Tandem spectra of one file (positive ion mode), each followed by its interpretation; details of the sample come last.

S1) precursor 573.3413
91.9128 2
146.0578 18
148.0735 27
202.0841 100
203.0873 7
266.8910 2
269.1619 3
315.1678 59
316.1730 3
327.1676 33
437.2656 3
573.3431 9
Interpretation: Unknown. RT 5.8 min.

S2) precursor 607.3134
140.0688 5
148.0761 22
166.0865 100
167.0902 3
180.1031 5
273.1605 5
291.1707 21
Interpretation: Composition C33H43N4O7+; not identified further. Class: Tetrapyrroles and derivatives. RT 4.5 min.
Assigned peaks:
- 148.0761 C9H10NO+
- 166.0865 C9H12NO2+
- 180.1031 C10H14NO2+
- 273.1605 C16H21N2O2+
- 291.1707 C16H23N2O3+

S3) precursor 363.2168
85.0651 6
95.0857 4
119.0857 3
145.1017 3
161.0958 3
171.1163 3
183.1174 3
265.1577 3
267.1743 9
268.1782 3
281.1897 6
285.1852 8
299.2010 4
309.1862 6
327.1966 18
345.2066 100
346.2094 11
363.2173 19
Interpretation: C21H31O5+; most likely C21H30O5 as [M+H]+. No structure assigned. Class: Steroids and steroid derivatives. RT 3.3 min.
Structure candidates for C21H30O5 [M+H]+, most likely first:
- Poststerone, CC(=O)C1CCC2(O)C3=CC(=O)C4CC(O)C(O)CC4(C)C3CCC12C, p=0.09
- CC12CCC(=O)C=C1CCC1C2C(=O)CC2(C)C1CCC2(O)C(O)CO, p=0.04
- CC(=O)C1CCC2C3=CC=C4CCC(O)(O)C(O)(O)C4(C)C3CCC12C, p=0.04
- something else, p=0.83
Assigned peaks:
- 85.0651 C5H9O+
- 267.1743 C19H23O+
- 281.1897 C20H25O+
- 285.1852 C19H25O2+
- 309.1862 C21H25O2+
- 327.1966 C21H27O3+
- 345.2066 C21H29O4+
- 363.2173 C21H31O5+ precursor

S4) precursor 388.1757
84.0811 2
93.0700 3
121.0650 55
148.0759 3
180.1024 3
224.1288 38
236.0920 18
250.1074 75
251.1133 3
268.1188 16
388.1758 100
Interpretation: Composition C21H26NO6+; not identified further. RT 3.0 min.
Assigned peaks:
- 93.0700 C7H9+
- 121.0650 C8H9O+
- 180.1024 C10H14NO2+
- 224.1288 C12H18NO3+
- 236.0920 C12H14NO4+
- 250.1074 C13H16NO4+
- 268.1188 C13H18NO5+
- 388.1758 C21H26NO6+ precursor

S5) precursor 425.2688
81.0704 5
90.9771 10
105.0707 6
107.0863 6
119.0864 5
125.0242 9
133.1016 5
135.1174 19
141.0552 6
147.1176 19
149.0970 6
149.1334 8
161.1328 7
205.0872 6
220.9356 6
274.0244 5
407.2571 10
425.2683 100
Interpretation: Composition C27H37O4+; not identified further. RT 5.3 min.
Assigned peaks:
- 81.0704 C6H9+
- 105.0707 C8H9+
- 107.0863 C8H11+
- 119.0864 C9H11+
- 125.0242 C6H5O3+
- 133.1016 C10H13+
- 135.1174 C10H15+
- 141.0552 C7H9O3+
- 147.1176 C11H15+
- 149.0970 C10H13O+
- 149.1334 C11H17+
- 161.1328 C12H17+
- 407.2571 C27H35O3+
- 425.2683 C27H37O4+ precursor

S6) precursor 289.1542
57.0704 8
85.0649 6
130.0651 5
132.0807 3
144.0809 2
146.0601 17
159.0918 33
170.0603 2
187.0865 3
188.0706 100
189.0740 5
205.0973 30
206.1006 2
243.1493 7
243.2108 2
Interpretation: C16H20N2O3, seen as [M+H]+. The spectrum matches Trp-C5:0, CCCCC(=O)NC(Cc1c[nH]c2ccccc12)C(=O)O (MSI level 2). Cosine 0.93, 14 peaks. RT 4.0 min.
Assigned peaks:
- 57.0704 C4H9+
- 85.0649 C5H9O+
- 130.0651 C9H8N+ indolylmethyl (quinolinium)
- 132.0807 C9H10N+
- 144.0809 C10H10N+
- 146.0601 C9H8NO+
- 159.0918 C10H11N2+ tryptophan immonium
- 170.0603 C11H8NO+
- 187.0865 C11H11N2O+
- 188.0706 C11H10NO2+
- 205.0973 C11H13N2O2+
- 243.1493 C15H19N2O+

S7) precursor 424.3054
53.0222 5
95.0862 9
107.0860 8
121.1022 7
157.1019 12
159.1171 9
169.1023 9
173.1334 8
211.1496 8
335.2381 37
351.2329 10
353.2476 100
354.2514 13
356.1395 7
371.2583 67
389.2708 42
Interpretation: Composition C24H42NO5+; not identified further. Class: Steroids and steroid derivatives. RT 4.1 min.
Assigned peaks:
- 95.0862 C7H11+
- 107.0860 C8H11+
- 121.1022 C9H13+
- 157.1019 C12H13+
- 159.1171 C12H15+
- 169.1023 C13H13+
- 173.1334 C13H17+
- 335.2381 C24H31O+
- 353.2476 C24H33O2+
- 371.2583 C24H35O3+
- 389.2708 C24H37O4+

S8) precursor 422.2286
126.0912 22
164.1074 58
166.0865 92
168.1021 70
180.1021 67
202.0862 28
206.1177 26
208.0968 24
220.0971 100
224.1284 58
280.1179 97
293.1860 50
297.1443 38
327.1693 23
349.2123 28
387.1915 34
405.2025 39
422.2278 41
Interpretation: C21H32N3O6+; most likely C21H31N3O6 as [M+H]+. No structure assigned. Class: Carboxylic acids and derivatives. RT 3.2 min.
Assigned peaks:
- 126.0912 C7H12NO+
- 164.1074 C10H14NO+
- 166.0865 C9H12NO2+
- 168.1021 C9H14NO2+
- 180.1021 C10H14NO2+
- 202.0862 C12H12NO2+
- 206.1177 C12H16NO2+
- 208.0968 C11H14NO3+
- 220.0971 C12H14NO3+
- 224.1284 C12H18NO3+
- 280.1179 C14H18NO5+
- 293.1860 C16H25N2O3+
- 297.1443 C14H21N2O5+
- 327.1693 C16H25NO6+•
- 349.2123 C19H29N2O4+
- 387.1915 C21H27N2O5+
- 405.2025 C21H29N2O6+
- 422.2278 C21H32N3O6+ precursor

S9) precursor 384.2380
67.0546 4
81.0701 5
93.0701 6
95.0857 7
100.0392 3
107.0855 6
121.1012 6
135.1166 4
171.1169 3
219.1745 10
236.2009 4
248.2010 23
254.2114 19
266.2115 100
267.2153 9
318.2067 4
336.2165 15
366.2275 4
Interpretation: Tentative composition C20H34NO6+. RT 4.2 min.
Assigned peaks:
- 67.0546 C5H7+
- 81.0701 C6H9+
- 93.0701 C7H9+
- 95.0857 C7H11+
- 107.0855 C8H11+
- 121.1012 C9H13+
- 135.1166 C10H15+
- 219.1745 C15H23O+
- 236.2009 C15H26NO+
- 248.2010 C16H26NO+
- 254.2114 C15H28NO2+
- 266.2115 C16H28NO2+
- 318.2067 C19H28NO3+
- 336.2165 C19H30NO4+
- 366.2275 C20H32NO5+

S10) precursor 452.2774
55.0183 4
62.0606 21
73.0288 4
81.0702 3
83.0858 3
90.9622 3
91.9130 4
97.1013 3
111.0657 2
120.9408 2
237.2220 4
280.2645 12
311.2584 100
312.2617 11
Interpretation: Fragments are those of a lysophosphatidylethanolamine. Mass fits LPE 16:1, C21H42NO7P, as [M+H]+. The chain is known only by its carbons and double bonds. RT 6.1 min.
Assigned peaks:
- 62.0606 C2H8NO+
- 73.0288 C3H5O2+
- 237.2220 C16H29O+
- 280.2645 C18H34NO+
- 311.2584 C19H35O3+

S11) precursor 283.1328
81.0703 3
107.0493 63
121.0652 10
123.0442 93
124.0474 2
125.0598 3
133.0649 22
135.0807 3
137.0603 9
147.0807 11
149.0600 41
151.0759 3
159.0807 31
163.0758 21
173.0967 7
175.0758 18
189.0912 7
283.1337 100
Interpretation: Composition C18H19O3+; not identified further. RT 3.1 min.
Assigned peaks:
- 107.0493 C7H7O+
- 121.0652 C8H9O+
- 123.0442 C7H7O2+
- 133.0649 C9H9O+
- 137.0603 C8H9O2+
- 147.0807 C10H11O+
- 149.0600 C9H9O2+
- 159.0807 C11H11O+
- 163.0758 C10H11O2+
- 173.0967 C12H13O+
- 175.0758 C11H11O2+
- 189.0912 C12H13O2+
- 283.1337 C18H19O3+ precursor

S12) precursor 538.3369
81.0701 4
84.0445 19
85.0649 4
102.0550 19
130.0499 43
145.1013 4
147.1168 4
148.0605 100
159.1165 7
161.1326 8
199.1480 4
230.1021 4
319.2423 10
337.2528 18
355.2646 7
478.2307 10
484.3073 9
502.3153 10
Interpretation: C29H48NO8+; most likely C29H47NO8 as [M+H]+. No structure assigned. Class: Steroids and steroid derivatives. RT 4.0 min.
Assigned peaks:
- 84.0445 C4H6NO+
- 102.0550 C4H8NO2+
- 130.0499 C5H8NO3+
- 145.1013 C11H13+
- 147.1168 C11H15+
- 148.0605 C5H10NO4+
- 159.1165 C12H15+
- 161.1326 C12H17+
- 199.1480 C15H19+
- 355.2646 C24H35O2+
- 484.3073 C29H42NO5+
- 502.3153 C29H44NO6+

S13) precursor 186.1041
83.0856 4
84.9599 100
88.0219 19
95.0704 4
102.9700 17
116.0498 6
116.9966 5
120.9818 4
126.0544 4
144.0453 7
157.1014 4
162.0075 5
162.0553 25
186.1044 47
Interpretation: No annotation. RT 3.1 min.

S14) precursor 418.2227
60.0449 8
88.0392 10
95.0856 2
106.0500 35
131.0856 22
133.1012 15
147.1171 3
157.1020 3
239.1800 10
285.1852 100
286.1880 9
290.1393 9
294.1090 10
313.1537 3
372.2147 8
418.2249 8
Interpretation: Composition C23H32NO6+; not identified further. Class: Prenol lipids. RT 4.4 min.
Assigned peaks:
- 60.0449 C2H6NO+
- 88.0392 C3H6NO2+
- 106.0500 C3H8NO3+
- 131.0856 C10H11+
- 133.1012 C10H13+
- 239.1800 C18H23+
- 285.1852 C19H25O2+
- 290.1393 C16H20NO4+
- 294.1090 C15H18O6+•
- 418.2249 C23H32NO6+ precursor

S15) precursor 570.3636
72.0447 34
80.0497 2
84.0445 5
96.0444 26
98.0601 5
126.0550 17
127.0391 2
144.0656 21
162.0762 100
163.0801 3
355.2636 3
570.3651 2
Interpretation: C30H52NO9+; most likely C30H51NO9 as [M+H]+. No structure assigned. Class: Steroids and steroid derivatives. RT 3.5 min.
Assigned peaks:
- 72.0447 C3H6NO+
- 84.0445 C4H6NO+
- 96.0444 C5H6NO+
- 98.0601 C5H8NO+
- 126.0550 C6H8NO2+
- 144.0656 C6H10NO3+
- 162.0762 C6H12NO4+
- 570.3651 C30H52NO9+ precursor

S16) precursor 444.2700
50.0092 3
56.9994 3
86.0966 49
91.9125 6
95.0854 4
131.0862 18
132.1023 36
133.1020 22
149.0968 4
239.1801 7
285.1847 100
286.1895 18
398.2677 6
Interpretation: Formula C21H37N3O7 ([M+H]+), rings plus double bonds: 5. No structure assigned. RT 5.4 min.
Assigned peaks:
- 86.0966 C5H12N+
- 95.0854 C7H11+
- 131.0862 C10H11+
- 132.1023 C6H14NO2+
- 133.1020 C10H13+
- 149.0968 C10H13O+
- 239.1801 C18H23+
- 285.1847 C19H25O2+

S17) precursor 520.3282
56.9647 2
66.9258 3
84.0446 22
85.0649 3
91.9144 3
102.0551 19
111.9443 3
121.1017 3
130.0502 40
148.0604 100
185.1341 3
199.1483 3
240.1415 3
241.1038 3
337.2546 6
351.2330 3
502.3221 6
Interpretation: Composition C29H46NO7+; not identified further. Class: Steroids and steroid derivatives. RT 4.0 min.
Assigned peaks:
- 84.0446 C4H6NO+
- 102.0551 C4H8NO2+
- 130.0502 C5H8NO3+
- 148.0604 C5H10NO4+

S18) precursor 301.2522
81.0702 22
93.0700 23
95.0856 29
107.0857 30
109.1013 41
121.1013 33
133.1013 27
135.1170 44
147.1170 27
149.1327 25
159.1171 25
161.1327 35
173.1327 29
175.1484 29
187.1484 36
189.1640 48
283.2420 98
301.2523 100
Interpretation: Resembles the [M+H-H2O]+ spectrum of Androsterone (CC12CCC3C(CCC4CC(O)CCC43C)C1CCC2=O, m/z 273.2213); the precursor differs by +C2H4. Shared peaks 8, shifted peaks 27. Ion formula C21H33O+. The formula is firmer than the structure. RT 4.3 min.
Assigned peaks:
- 81.0702 C6H9+
- 93.0700 C7H9+
- 95.0856 C7H11+
- 107.0857 C8H11+
- 109.1013 C8H13+
- 121.1013 C9H13+
- 133.1013 C10H13+
- 135.1170 C10H15+
- 147.1170 C11H15+
- 149.1327 C11H17+
- 159.1171 C12H15+
- 161.1327 C12H17+
- 173.1327 C13H17+
- 175.1484 C13H19+
- 187.1484 C14H19+
- 189.1640 C14H21+
- 283.2420 C21H31+
- 301.2523 C21H33O+ precursor

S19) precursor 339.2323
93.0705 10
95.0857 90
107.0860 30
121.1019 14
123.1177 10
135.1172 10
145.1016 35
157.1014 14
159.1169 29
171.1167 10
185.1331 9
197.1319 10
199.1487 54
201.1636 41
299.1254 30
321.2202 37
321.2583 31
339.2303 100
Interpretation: Tentative composition C23H31O2+. RT 5.0 min.
Assigned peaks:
- 93.0705 C7H9+
- 95.0857 C7H11+
- 107.0860 C8H11+
- 121.1019 C9H13+
- 123.1177 C9H15+
- 135.1172 C10H15+
- 145.1016 C11H13+
- 157.1014 C12H13+
- 159.1169 C12H15+
- 171.1167 C13H15+
- 185.1331 C14H17+
- 197.1319 C15H17+
- 199.1487 C15H19+
- 201.1636 C15H21+
- 339.2303 C23H31O2+ precursor

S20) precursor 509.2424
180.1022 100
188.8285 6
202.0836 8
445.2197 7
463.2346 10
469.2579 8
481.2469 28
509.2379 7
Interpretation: No annotation. RT 3.9 min.

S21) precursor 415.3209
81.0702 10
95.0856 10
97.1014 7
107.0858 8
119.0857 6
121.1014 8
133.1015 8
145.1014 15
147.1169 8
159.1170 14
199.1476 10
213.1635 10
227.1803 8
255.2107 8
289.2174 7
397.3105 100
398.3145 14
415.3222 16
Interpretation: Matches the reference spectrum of trihydroxycholestanoic acid. Formula C27H46O5, ion [M+H-2H2O]+, structure CC(CCCC(C)C1CCC2C3C(O)CC4CC(O)CCC4(C)C3CC(O)C12C)C(=O)O. (Lipids and lipid-like molecules > Steroids and steroid derivatives). RT 5.8 min.
Assigned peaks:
- 95.0856 C7H11+
- 107.0858 C8H11+
- 119.0857 C9H11+
- 121.1014 C9H13+
- 133.1015 C10H13+
- 145.1014 C11H13+
- 147.1169 C11H15+
- 159.1170 C12H15+
- 199.1476 C15H19+
- 213.1635 C16H21+
- 227.1803 C17H23+
- 255.2107 C19H27+
- 289.2174 C19H29O2+
- 397.3105 C27H41O2+
- 415.3222 C27H43O3+ precursor

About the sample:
Species: Rattus norvegicus
Acquired on: Q Exactive
Study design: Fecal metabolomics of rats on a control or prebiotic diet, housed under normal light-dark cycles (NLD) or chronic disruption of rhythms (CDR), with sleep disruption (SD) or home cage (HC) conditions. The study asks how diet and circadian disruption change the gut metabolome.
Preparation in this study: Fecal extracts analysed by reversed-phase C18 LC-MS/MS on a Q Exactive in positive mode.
Sample metadata: setting: normal light-dark cycle; material: feces; treatment: prebiotic diet
Study: ONR Primary - Rat - fecal
